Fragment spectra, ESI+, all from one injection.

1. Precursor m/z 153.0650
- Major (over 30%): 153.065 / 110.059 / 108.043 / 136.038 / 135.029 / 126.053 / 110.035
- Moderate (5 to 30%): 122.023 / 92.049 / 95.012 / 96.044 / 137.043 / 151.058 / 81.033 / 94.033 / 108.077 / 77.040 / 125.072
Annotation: C7H8N2O2, seen as [M+H]+; assigned to N1-Methyl-2-pyridone-5-carboxamide, Cn1cc(C(N)=O)ccc1=O. Retention 0.4 min.
Peak formulas, by exact mass: m/z 81.033 C5H5O+ (loss of C2H4N2O); m/z 92.049 C6H6N+ (loss of CH3NO2); m/z 95.012 C5H3O2+ (loss of C2H6N2); m/z 96.044 C5H6NO+ (loss of C2H3NO); m/z 108.043 C6H6NO+ (loss of CH3NO); m/z 110.035 C6H6O2+•; m/z 110.059 C6H8NO+ (loss of HNCO); m/z 122.023 C6H4NO2+ (loss of CH5N); m/z 126.053 C6H8NO2+ (loss of HCN); m/z 136.038 C7H6NO2+ (loss of NH3); m/z 153.065 C7H9N2O2+ (precursor)
Possible structures for C7H8N2O2 [M+H]+ (probability): N1-Methyl-2-pyridone-5-carboxamide, Cn1cc(C(N)=O)ccc1=O, p=0.95; not listed, p=0.05

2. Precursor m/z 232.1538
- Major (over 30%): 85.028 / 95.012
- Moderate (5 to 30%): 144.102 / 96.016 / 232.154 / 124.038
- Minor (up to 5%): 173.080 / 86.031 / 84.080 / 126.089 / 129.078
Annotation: [M+H]+ of CAR 4:0, C11H21NO4 (rule-based lipid annotation). Branching and the place of the chain on the backbone are not determined. Retention 0.6 min.
Peak formulas, by exact mass: m/z 85.028 C4H5O2+ (loss of C7H17NO2); m/z 95.012 C5H3O2+ (loss of C6H19NO2); m/z 124.038 C6H6NO2+ (loss of C5H16O2); m/z 144.102 C7H14NO2+ (loss of C4H8O2); m/z 173.080 C8H13O4+ (loss of C3H9N); m/z 232.154 C11H22NO4+ (precursor)

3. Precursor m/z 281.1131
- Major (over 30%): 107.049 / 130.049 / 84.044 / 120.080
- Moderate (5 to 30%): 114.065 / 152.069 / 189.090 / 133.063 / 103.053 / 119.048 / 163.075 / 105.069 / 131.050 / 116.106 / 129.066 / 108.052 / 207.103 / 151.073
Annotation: C13H17N2O5+; most likely C13H16N2O5 as [M+H]+. No structure assigned. Likely class: Carboxylic acids and derivatives. Retention 0.6 min.
Peak formulas, by exact mass: m/z 84.044 C4H6NO+ (loss of C9H11NO4); m/z 103.053 C8H7+ (loss of C5H10N2O5); m/z 105.069 C8H9+ (loss of C5H8N2O5); m/z 107.049 C7H7O+ (loss of C6H10N2O4); m/z 119.048 C8H7O+ (loss of C5H10N2O4); m/z 120.080 C8H10N+ (loss of C5H7NO5); m/z 130.049 C5H8NO3+ (loss of C8H9NO2); m/z 133.063 C9H9O+ (loss of C4H8N2O4); m/z 151.073 C9H11O2+ (loss of C4H6N2O3); m/z 152.069 C8H10NO2+ (loss of C5H7NO3); m/z 163.075 C10H11O2+ (loss of C3H6N2O3); m/z 189.090 C12H13O2+ (loss of CH4N2O3)
Possible structures for C13H16N2O5 [M+H]+ (probability): NC(=O)CCC(NC(=O)Cc1ccc(O)cc1)C(=O)O (in silico), p=0.15; 3-hydroxyphenylacetoylglutamine, NC(=O)CCC(NC(=O)Cc1cccc(O)c1)C(=O)O, p=0.04; not listed, p=0.81

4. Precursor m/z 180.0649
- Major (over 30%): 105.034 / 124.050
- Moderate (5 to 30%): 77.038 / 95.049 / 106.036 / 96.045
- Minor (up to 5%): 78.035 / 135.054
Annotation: The ion is C9H10NO3+. Likely class: Benzene and substituted derivatives. Retention 0.9 min.
Peak formulas, by exact mass: m/z 77.038 C6H5+ (loss of C3H5NO3); m/z 95.049 C6H7O+ (loss of C3H3NO2); m/z 96.045 C5H6NO+ (loss of C4H4O2); m/z 105.034 C7H5O+ (loss of C2H5NO2)

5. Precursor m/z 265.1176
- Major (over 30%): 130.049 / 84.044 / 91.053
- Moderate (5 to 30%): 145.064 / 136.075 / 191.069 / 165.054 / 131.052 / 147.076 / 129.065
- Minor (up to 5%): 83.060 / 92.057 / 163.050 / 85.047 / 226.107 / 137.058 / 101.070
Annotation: Phenylacetylglutamine, C13H16N2O4, [M+H]+, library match (level 2). SMILES NC(=O)CCC(NC(=O)Cc1ccccc1)C(=O)O. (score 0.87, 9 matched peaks). Retention 0.9 min.
Peak formulas, by exact mass: m/z 83.060 C4H7N2+ (loss of C9H10O4); m/z 84.044 C4H6NO+ (loss of C9H11NO3); m/z 91.053 C7H7+ benzyl/tropylium; m/z 101.070 C4H9N2O+ (loss of C9H8O3); m/z 129.065 C5H9N2O2+ (loss of C8H8O2); m/z 130.049 C5H8NO3+ (loss of C8H9NO); m/z 136.075 C8H10NO+ (loss of C5H7NO3); m/z 147.076 C5H11N2O3+ (loss of C8H6O)

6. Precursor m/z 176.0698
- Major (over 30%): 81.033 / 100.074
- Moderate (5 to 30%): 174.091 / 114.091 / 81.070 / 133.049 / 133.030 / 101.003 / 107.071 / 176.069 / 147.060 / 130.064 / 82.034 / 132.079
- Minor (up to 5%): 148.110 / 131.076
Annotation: The ion is C10H10NO2+. Retention 0.7 min.
Peak formulas, by exact mass: m/z 81.033 C5H5O+ (loss of C5H5NO); m/z 130.064 C9H8N+ (loss of CH2O2); m/z 132.079 C9H10N+ (loss of CO2); m/z 176.069 C10H10NO2+ (precursor)

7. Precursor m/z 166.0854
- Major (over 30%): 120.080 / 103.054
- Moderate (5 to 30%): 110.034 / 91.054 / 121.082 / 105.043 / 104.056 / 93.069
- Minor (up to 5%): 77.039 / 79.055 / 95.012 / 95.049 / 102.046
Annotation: Neutral formula C9H11NO2 ([M+H]+); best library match Phenylalanine, SMILES NC(Cc1ccccc1)C(=O)O. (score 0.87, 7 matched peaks). Retention 0.5 min.
Peak formulas, by exact mass: m/z 79.055 C6H7+ (loss of C3H5NO2); m/z 91.054 C7H7+ benzyl/tropylium; m/z 93.069 C7H9+ (loss of C2H3NO2); m/z 95.049 C6H7O+ (loss of C3H5NO); m/z 103.054 C8H7+ (loss of CH5NO2); m/z 120.080 C8H10N+ phenylalanine immonium

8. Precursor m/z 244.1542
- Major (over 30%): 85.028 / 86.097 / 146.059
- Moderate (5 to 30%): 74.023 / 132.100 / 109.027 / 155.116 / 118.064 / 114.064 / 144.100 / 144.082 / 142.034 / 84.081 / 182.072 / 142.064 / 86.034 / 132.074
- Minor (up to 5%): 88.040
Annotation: The ion is C12H22NO4+. Retention 0.7 min.
Peak formulas, by exact mass: m/z 74.023 C2H4NO2+ (loss of C10H18O2); m/z 84.081 C5H10N+ (loss of C7H12O4); m/z 85.028 C4H5O2+ (loss of C8H17NO2); m/z 86.097 C5H12N+ (loss of C7H10O4); m/z 88.040 C3H6NO2+ (loss of C9H16O2); m/z 109.027 C6H5O2+ (loss of C6H17NO2); m/z 118.064 C8H8N+ (loss of C4H14O4); m/z 132.100 C6H14NO2+ (loss of C6H8O2); m/z 142.064 C10H8N+ (loss of C2H14O4); m/z 144.100 C7H14NO2+ (loss of C5H8O2); m/z 146.059 C9H8NO+ (loss of C3H14O3)

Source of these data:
Organism: Homo sapiens
Instrument: maXis
Sample: treatment: storage in freezer for 3 months; material: urine
Title: Urine Storage Study 5.16.22
Repository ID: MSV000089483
